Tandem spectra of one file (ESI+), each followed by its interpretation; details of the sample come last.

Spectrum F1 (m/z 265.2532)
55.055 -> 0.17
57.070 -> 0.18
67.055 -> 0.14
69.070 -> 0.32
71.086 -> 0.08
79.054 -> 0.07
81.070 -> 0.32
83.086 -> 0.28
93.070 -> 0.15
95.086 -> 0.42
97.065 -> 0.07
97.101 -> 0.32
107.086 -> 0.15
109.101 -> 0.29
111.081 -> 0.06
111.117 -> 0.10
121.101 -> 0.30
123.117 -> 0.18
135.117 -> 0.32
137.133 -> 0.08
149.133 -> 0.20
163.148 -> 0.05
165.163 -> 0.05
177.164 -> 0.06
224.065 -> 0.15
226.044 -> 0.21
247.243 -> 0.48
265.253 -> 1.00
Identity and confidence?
Ion formula C18H33O+; adduct and structure open. (p = 1.00). Observed at 9.5 min.
Assigned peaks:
  55.055 C4H7+
  57.070 C4H9+
  67.055 C5H7+
  69.070 C5H9+
  71.086 C5H11+
  79.054 C6H7+
  81.070 C6H9+
  83.086 C6H11+
  93.070 C7H9+
  95.086 C7H11+
  97.065 C6H9O+
  97.101 C7H13+
  107.086 C8H11+
  109.101 C8H13+
  111.081 C7H11O+
  111.117 C8H15+
  121.101 C9H13+
  123.117 C9H15+
  135.117 C10H15+
  137.133 C10H17+
  149.133 C11H17+
  163.148 C12H19+
  177.164 C13H21+ (loss of C5H12O)
  247.243 C18H31+ (loss of H2O)
  265.253 precursor

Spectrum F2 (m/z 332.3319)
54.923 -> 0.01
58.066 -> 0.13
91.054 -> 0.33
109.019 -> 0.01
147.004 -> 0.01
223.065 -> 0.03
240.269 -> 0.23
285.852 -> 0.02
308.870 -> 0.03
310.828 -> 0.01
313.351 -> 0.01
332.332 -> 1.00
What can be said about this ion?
Benzyl-dimethyl-tetradecylammonium, CCCCCCCCCCCCCC[N+](C)(C)Cc1ccccc1 or a close isomer (C23H42N, [M]+). Class: Benzene and substituted derivatives. (p = 0.95). Observed at 8.4 min.
Assigned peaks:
  58.066 C3H8N+
  91.054 C7H7+
  240.269 C16H34N+ (loss of C7H8)
  332.332 precursor
Candidates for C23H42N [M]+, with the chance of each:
  Benzyl-dimethyl-tetradecylammonium, CCCCCCCCCCCCCC[N+](C)(C)Cc1ccccc1: 95%
  none of these: 5%

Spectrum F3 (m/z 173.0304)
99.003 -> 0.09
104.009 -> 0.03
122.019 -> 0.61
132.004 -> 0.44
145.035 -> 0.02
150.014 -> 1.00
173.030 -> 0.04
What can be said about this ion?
Not annotated. Observed at 7.7 min.

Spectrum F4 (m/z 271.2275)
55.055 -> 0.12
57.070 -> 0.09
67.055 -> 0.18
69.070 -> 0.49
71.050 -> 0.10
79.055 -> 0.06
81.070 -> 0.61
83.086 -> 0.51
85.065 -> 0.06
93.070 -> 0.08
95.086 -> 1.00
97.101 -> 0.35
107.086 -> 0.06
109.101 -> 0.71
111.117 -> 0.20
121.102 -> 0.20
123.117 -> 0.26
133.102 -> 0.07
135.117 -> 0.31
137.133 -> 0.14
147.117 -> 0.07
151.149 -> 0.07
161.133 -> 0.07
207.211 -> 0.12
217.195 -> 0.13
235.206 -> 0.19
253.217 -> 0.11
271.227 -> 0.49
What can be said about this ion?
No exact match. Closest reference: FA 16:1 ([M+H]+ 255.2319), shifted by +15.9949 (+O). Likely C16H30O3, observed as [M+H]+. Probably an extra oxygen (hydroxylated or oxidized form); the site is not known. The link is tentative. Observed at 8.9 min.
Assigned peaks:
  55.055 C4H7+
  57.070 C4H9+
  67.055 C5H7+
  69.070 C5H9+
  71.050 C4H7O+
  79.055 C6H7+
  81.070 C6H9+
  83.086 C6H11+
  85.065 C5H9O+
  93.070 C7H9+
  95.086 C7H11+
  97.101 C7H13+
  107.086 C8H11+
  109.101 C8H13+
  111.117 C8H15+
  121.102 C9H13+
  123.117 C9H15+
  135.117 C10H15+
  137.133 C10H17+
  151.149 C11H19+
  235.206 C16H27O+ (loss of 2 H2O)
  253.217 C16H29O2+ (loss of H2O)
  271.227 precursor

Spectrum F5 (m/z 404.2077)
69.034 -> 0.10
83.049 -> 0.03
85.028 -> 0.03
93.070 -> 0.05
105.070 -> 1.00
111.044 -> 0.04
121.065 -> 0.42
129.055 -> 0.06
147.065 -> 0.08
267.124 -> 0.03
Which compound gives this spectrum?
Likely formula C22H26O6 ([M+NH4]+, ion C22H30NO6+). (p = 0.98). Observed at 7.1 min.
Assigned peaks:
  69.034 C4H5O+
  93.070 C7H9+
  105.070 C8H9+
  111.044 C6H7O2+
  121.065 C8H9O+
  129.055 C6H9O3+
  147.065 C6H11O4+
Candidates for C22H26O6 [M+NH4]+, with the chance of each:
  Cc1ccc(C2OC3COC(c4ccc(C)cc4)OC3C(C(O)CO)O2)cc1: 47%
  Cc1ccc(C2OCC(C(O)C(O)C3COC(c4ccc(C)cc4)O3)O2)cc1: 9%
  Cc1ccccc1C1OC2COC(c3ccccc3C)OC2C(C(O)CO)O1: 4%
  Cc1ccc(C2OCC(C3OC(c4ccc(C)cc4)OC3C(O)CO)O2)cc1: 3%
  none of these: 37%

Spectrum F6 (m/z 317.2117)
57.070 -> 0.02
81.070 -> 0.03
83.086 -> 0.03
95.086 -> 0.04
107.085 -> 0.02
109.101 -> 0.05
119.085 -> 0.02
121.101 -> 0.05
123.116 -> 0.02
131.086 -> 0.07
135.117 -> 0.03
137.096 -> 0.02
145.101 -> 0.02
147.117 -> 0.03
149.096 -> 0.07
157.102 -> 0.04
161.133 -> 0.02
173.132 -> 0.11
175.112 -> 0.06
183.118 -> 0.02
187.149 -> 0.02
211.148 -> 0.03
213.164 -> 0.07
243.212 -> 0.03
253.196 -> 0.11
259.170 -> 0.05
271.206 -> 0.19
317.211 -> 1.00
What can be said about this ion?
Likely formula C20H28O3 ([M+H]+, ion C20H29O3+). (p = 0.85). Observed at 8.6 min.
Assigned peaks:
  57.070 C4H9+
  81.070 C6H9+
  83.086 C6H11+
  95.086 C7H11+
  107.085 C8H11+
  109.101 C8H13+
  119.085 C9H11+
  121.101 C9H13+
  123.116 C9H15+
  131.086 C10H11+
  135.117 C10H15+
  137.096 C9H13O+
  145.101 C11H13+
  147.117 C11H15+
  149.096 C10H13O+
  157.102 C12H13+
  161.133 C12H17+
  173.132 C13H17+
  175.112 C12H15O+
  187.149 C14H19+
  211.148 C16H19+
  213.164 C16H21+
  253.196 C19H25+ (loss of CH2O2 + H2O)
  259.170 C17H23O2+ (loss of C3H6O)
  271.206 C19H27O+ (loss of CH2O2)
  317.211 precursor
Candidates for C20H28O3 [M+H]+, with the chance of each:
  CC(C)(O)c1ccc2c(c1)CCC1C(C)(C(=O)O)CCCC21C: 30%
  C=CC1(C)CC2CCC3C(C)(C(=O)O)CCCC3(C)C2=CC1=O: 16%
  C=C1C(=O)C23CCC4C(C)(C(=O)O)CCCC4(C)C2CCC1C3: 7%
  C=C1C(=O)C23CCC1CC2C1(C)CCCC(C)(C(=O)O)C1CC3: 6%
  none of these: 41%

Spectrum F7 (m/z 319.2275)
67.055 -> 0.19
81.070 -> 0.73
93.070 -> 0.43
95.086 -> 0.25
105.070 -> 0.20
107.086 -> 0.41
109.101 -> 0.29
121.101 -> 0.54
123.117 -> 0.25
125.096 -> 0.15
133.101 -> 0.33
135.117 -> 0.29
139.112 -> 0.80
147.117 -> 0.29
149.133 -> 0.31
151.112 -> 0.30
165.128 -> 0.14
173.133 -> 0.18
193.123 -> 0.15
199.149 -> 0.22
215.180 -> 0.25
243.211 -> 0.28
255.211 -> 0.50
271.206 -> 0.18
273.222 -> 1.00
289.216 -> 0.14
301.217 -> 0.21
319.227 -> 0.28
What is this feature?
Ion formula C20H31O3+; adduct and structure open. (p = 1.00). Observed at 8.1 min.
Assigned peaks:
  67.055 C5H7+
  81.070 C6H9+
  93.070 C7H9+
  95.086 C7H11+
  105.070 C8H9+
  107.086 C8H11+
  109.101 C8H13+
  121.101 C9H13+
  123.117 C9H15+
  125.096 C8H13O+
  133.101 C10H13+
  135.117 C10H15+
  139.112 C9H15O+
  147.117 C11H15+
  149.133 C11H17+
  151.112 C10H15O+
  165.128 C11H17O+
  173.133 C13H17+
  193.123 C12H17O2+
  199.149 C15H19+
  215.180 C16H23+
  243.211 C18H27+ (loss of C2H4O3)
  255.211 C19H27+ (loss of CH2O2 + H2O)
  271.206 C19H27O+ (loss of CH4O2)
  273.222 C19H29O+ (loss of CH2O2)
  289.216 C19H29O2+ (loss of CH2O)
  301.217 C20H29O2+ (loss of H2O)
  319.227 precursor

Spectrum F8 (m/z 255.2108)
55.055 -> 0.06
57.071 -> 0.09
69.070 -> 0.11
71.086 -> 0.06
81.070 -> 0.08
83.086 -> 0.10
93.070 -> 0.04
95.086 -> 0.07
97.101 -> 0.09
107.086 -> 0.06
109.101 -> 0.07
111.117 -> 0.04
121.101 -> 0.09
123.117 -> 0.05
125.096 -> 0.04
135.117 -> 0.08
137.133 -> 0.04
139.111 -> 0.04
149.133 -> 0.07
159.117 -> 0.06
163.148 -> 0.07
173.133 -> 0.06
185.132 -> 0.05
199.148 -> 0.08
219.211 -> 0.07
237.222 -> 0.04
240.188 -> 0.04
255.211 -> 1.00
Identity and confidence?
Best ion formula, uncertain: C19H27+. (p = 0.69). Observed at 9.2 min.
Assigned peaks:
  55.055 C4H7+
  57.071 C4H9+
  69.070 C5H9+
  71.086 C5H11+
  81.070 C6H9+
  83.086 C6H11+
  93.070 C7H9+
  95.086 C7H11+
  97.101 C7H13+
  107.086 C8H11+
  109.101 C8H13+
  111.117 C8H15+
  121.101 C9H13+
  123.117 C9H15+
  135.117 C10H15+
  137.133 C10H17+
  149.133 C11H17+
  159.117 C12H15+ (loss of C7H12)
  163.148 C12H19+ (loss of C7H8)
  173.133 C13H17+ (loss of C6H10)
  185.132 C14H17+ (loss of C5H10)
  199.148 C15H19+ (loss of C4H8)
  240.188 C18H24+•
  255.211 precursor

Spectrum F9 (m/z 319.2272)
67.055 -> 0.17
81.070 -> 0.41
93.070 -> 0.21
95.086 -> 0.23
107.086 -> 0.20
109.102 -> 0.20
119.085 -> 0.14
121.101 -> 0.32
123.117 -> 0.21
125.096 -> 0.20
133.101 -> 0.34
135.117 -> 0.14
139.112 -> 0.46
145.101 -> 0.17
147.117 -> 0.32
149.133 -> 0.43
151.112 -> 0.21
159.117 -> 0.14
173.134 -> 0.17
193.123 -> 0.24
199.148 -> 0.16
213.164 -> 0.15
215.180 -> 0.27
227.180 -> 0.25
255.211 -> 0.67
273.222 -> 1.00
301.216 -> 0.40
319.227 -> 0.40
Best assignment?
Ion formula C20H31O3+; adduct and structure open. Class: Prenol lipids. (p = 1.00). Observed at 7.9 min.
Assigned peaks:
  67.055 C5H7+
  81.070 C6H9+
  93.070 C7H9+
  95.086 C7H11+
  107.086 C8H11+
  109.102 C8H13+
  119.085 C9H11+
  121.101 C9H13+
  123.117 C9H15+
  125.096 C8H13O+
  133.101 C10H13+
  135.117 C10H15+
  139.112 C9H15O+
  145.101 C11H13+
  147.117 C11H15+
  149.133 C11H17+
  151.112 C10H15O+
  159.117 C12H15+
  173.134 C13H17+
  193.123 C12H17O2+
  199.148 C15H19+
  213.164 C16H21+
  215.180 C16H23+
  227.180 C17H23+ (loss of C3H8O3)
  255.211 C19H27+ (loss of CH2O2 + H2O)
  273.222 C19H29O+ (loss of CH2O2)
  301.216 C20H29O2+ (loss of H2O)
  319.227 precursor

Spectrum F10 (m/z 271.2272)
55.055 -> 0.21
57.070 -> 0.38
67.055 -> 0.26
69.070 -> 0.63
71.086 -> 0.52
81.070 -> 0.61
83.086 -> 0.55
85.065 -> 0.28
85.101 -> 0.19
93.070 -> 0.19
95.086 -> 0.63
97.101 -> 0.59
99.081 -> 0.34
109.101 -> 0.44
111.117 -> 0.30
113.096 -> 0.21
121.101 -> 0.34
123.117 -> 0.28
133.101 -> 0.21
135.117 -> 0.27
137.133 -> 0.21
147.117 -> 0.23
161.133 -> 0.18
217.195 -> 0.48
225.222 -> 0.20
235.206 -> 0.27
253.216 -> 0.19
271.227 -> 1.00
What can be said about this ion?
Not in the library, but it fragments like FA 16:1 offset by +15.9949 = +O. Likely C16H30O3, observed as [M+H]+. Reads as an extra oxygen (hydroxylated or oxidized form). The formula is firmer than the structure. Observed at 9.1 min.
Assigned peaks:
  55.055 C4H7+
  57.070 C4H9+
  67.055 C5H7+
  69.070 C5H9+
  71.086 C5H11+
  81.070 C6H9+
  83.086 C6H11+
  85.065 C5H9O+
  85.101 C6H13+
  93.070 C7H9+
  95.086 C7H11+
  97.101 C7H13+
  99.081 C6H11O+
  109.101 C8H13+
  111.117 C8H15+
  113.096 C7H13O+
  121.101 C9H13+
  123.117 C9H15+
  135.117 C10H15+
  137.133 C10H17+
  235.206 C16H27O+ (loss of 2 H2O)
  253.216 C16H29O2+ (loss of H2O)
  271.227 precursor

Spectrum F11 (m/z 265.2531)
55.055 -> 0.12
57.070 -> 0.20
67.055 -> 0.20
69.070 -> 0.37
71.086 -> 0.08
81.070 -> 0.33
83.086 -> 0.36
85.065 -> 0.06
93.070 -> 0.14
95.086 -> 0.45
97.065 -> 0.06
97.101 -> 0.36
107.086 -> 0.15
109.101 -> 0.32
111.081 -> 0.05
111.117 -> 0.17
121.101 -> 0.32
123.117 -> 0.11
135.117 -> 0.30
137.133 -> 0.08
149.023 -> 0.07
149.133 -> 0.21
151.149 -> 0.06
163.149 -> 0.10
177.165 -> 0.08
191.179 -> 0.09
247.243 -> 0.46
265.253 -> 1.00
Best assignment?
Ion formula C18H33O+; adduct and structure open. Class: Fatty Acyls. (p = 1.00). Observed at 9.6 min.
Assigned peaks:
  55.055 C4H7+
  57.070 C4H9+
  67.055 C5H7+
  69.070 C5H9+
  71.086 C5H11+
  81.070 C6H9+
  83.086 C6H11+
  85.065 C5H9O+
  93.070 C7H9+
  95.086 C7H11+
  97.065 C6H9O+
  97.101 C7H13+
  107.086 C8H11+
  109.101 C8H13+
  111.081 C7H11O+
  111.117 C8H15+
  121.101 C9H13+
  123.117 C9H15+
  135.117 C10H15+
  137.133 C10H17+
  149.133 C11H17+
  151.149 C11H19+
  163.149 C12H19+
  177.165 C13H21+ (loss of C5H12O)
  191.179 C14H23+ (loss of C4H10O)
  247.243 C18H31+ (loss of H2O)
  265.253 precursor

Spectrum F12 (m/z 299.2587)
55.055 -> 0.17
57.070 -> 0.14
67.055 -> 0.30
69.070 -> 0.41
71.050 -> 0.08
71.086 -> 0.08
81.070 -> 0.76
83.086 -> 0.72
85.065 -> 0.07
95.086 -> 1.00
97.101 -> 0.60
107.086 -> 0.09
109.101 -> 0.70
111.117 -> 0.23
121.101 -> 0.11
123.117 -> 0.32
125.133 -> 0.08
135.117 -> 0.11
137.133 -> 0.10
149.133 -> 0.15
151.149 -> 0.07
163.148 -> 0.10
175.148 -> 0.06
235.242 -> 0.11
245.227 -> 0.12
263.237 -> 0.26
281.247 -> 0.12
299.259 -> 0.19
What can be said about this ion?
Ion formula C18H35O3+; adduct and structure open. (p = 1.00). Observed at 9.6 min.
Assigned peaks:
  55.055 C4H7+
  57.070 C4H9+
  67.055 C5H7+
  69.070 C5H9+
  71.050 C4H7O+
  71.086 C5H11+
  81.070 C6H9+
  83.086 C6H11+
  85.065 C5H9O+
  95.086 C7H11+
  97.101 C7H13+
  107.086 C8H11+
  109.101 C8H13+
  111.117 C8H15+
  121.101 C9H13+
  123.117 C9H15+
  125.133 C9H17+
  135.117 C10H15+
  137.133 C10H17+
  149.133 C11H17+
  151.149 C11H19+
  163.148 C12H19+
  235.242 C17H31+ (loss of CH2O2 + H2O)
  245.227 C18H29+ (loss of 3 H2O)
  263.237 C18H31O+ (loss of 2 H2O)
  281.247 C18H33O2+ (loss of H2O)
  299.259 precursor

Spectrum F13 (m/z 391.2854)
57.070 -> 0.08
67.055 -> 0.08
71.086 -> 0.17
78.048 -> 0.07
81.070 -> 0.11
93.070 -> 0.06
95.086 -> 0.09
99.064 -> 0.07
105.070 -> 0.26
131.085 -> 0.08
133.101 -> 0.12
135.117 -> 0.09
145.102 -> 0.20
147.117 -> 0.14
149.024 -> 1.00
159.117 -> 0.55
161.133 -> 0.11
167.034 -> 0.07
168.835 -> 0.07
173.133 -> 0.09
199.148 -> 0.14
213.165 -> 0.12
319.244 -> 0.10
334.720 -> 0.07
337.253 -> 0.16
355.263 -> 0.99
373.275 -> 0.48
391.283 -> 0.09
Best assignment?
Ion formula C24H39O4+; adduct and structure open. Class: Steroids and steroid derivatives. (p = 1.00). Observed at 7.6 min.
Assigned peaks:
  57.070 C4H9+
  67.055 C5H7+
  71.086 C5H11+
  81.070 C6H9+
  93.070 C7H9+
  95.086 C7H11+
  105.070 C8H9+
  131.085 C10H11+
  133.101 C10H13+
  135.117 C10H15+
  145.102 C11H13+
  147.117 C11H15+
  149.024 C8H5O3+
  159.117 C12H15+
  161.133 C12H17+
  167.034 C8H7O4+
  173.133 C13H17+
  199.148 C15H19+
  337.253 C24H33O+ (loss of 3 H2O)
  355.263 C24H35O2+ (loss of 2 H2O)
  373.275 C24H37O3+ (loss of H2O)
  391.283 precursor

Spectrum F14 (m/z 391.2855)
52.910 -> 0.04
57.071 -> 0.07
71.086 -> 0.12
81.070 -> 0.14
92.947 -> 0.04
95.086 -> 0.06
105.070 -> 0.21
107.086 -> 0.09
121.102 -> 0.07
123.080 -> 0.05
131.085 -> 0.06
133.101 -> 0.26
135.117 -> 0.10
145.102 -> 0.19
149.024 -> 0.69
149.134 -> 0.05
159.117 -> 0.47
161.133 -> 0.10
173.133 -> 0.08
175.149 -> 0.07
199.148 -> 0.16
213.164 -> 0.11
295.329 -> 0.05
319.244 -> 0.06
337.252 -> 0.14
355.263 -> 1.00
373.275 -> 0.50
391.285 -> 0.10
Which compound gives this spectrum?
Ion formula C24H39O4+; adduct and structure open. Class: Steroids and steroid derivatives. (p = 1.00). Observed at 7.5 min.
Assigned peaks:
  57.071 C4H9+
  71.086 C5H11+
  81.070 C6H9+
  95.086 C7H11+
  105.070 C8H9+
  107.086 C8H11+
  121.102 C9H13+
  123.080 C8H11O+
  131.085 C10H11+
  133.101 C10H13+
  135.117 C10H15+
  145.102 C11H13+
  149.024 C8H5O3+
  149.134 C11H17+
  159.117 C12H15+
  161.133 C12H17+
  173.133 C13H17+
  175.149 C13H19+
  199.148 C15H19+
  213.164 C16H21+
  355.263 C24H35O2+ (loss of 2 H2O)
  373.275 C24H37O3+ (loss of H2O)
  391.285 precursor

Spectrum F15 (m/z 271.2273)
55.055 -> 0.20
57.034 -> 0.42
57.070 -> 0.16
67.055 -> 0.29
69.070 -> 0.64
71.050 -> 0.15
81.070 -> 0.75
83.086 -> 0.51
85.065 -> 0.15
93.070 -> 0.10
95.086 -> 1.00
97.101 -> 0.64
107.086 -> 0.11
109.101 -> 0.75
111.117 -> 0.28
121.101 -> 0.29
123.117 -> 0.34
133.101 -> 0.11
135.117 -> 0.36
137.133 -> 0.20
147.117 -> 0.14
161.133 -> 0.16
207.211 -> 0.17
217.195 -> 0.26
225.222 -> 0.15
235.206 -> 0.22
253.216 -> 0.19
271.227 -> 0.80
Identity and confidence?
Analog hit: FA 18:2;O | [M+H]+ | delta -26.0157 | -C2H2. Formula C16H30O3, [M+H]+. Likely change: C2H2 fewer. The link is tentative. Observed at 9.0 min.
Assigned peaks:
  55.055 C4H7+
  57.034 C3H5O+
  57.070 C4H9+
  67.055 C5H7+
  69.070 C5H9+
  71.050 C4H7O+
  81.070 C6H9+
  83.086 C6H11+
  85.065 C5H9O+
  93.070 C7H9+
  95.086 C7H11+
  97.101 C7H13+
  107.086 C8H11+
  109.101 C8H13+
  111.117 C8H15+
  121.101 C9H13+
  123.117 C9H15+
  133.101 C10H13+
  135.117 C10H15+
  137.133 C10H17+
  147.117 C11H15+
  217.195 C16H25+ (loss of 3 H2O)
  235.206 C16H27O+ (loss of 2 H2O)
  253.216 C16H29O2+ (loss of H2O)
  271.227 precursor

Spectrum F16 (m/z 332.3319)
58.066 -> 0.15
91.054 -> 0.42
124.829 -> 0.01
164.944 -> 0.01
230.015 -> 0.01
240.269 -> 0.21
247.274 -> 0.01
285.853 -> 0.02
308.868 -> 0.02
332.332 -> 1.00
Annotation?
Benzyl-dimethyl-tetradecylammonium, CCCCCCCCCCCCCC[N+](C)(C)Cc1ccccc1 or a close isomer (C23H42N, [M]+). Class: Benzene and substituted derivatives. (p = 0.95). Observed at 8.6 min.
Assigned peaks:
  58.066 C3H8N+
  91.054 C7H7+
  240.269 C16H34N+ (loss of C7H8)
  332.332 precursor
Candidates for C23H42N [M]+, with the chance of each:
  Benzyl-dimethyl-tetradecylammonium, CCCCCCCCCCCCCC[N+](C)(C)Cc1ccccc1: 95%
  none of these: 5%

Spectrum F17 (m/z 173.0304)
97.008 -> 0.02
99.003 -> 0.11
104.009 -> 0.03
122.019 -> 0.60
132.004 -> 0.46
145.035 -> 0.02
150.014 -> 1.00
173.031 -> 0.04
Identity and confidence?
Unassigned. Observed at 8.5 min.

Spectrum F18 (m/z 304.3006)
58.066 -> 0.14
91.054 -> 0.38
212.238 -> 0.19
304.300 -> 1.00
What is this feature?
Ion formula C21H38N+; adduct and structure open. Class: Benzene and substituted derivatives. (p = 1.00). Observed at 7.7 min.
Assigned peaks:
  58.066 C3H8N+
  91.054 C7H7+
  212.238 C14H30N+ (loss of C7H8)
  304.300 precursor

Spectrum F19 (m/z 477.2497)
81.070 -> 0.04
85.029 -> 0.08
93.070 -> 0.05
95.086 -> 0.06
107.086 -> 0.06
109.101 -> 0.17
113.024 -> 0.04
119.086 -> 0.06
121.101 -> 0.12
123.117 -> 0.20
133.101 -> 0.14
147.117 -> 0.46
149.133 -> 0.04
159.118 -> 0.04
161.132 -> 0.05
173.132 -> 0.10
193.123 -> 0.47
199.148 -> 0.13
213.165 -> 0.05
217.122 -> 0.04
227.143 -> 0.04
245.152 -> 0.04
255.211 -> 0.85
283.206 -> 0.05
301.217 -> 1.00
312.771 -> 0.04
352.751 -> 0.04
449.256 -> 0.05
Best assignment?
Ion formula C26H37O8+; adduct and structure open. (p = 0.96). Observed at 7.3 min.
Assigned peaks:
  81.070 C6H9+
  85.029 C4H5O2+
  93.070 C7H9+
  95.086 C7H11+
  107.086 C8H11+
  109.101 C8H13+
  113.024 C5H5O3+
  119.086 C9H11+
  121.101 C9H13+
  123.117 C9H15+
  133.101 C10H13+
  147.117 C11H15+
  159.118 C12H15+
  161.132 C12H17+
  173.132 C13H17+
  193.123 C12H17O2+
  199.148 C15H19+
  213.165 C16H21+
  227.143 C16H19O+
  255.211 C19H27+
  283.206 C20H27O+
  301.217 C20H29O2+

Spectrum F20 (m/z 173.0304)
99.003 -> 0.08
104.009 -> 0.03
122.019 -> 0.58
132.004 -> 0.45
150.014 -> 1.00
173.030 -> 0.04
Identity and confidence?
No confident match or formula. Observed at 7.2 min.

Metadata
Sample origin: Mus musculus
Instrument: Q Exactive
Preparation in this study: Microflow LC on a Q Exactive.
Study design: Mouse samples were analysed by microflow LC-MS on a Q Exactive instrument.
Method: microflow LC, Q Exactive
Title: 07192021 samples QE data
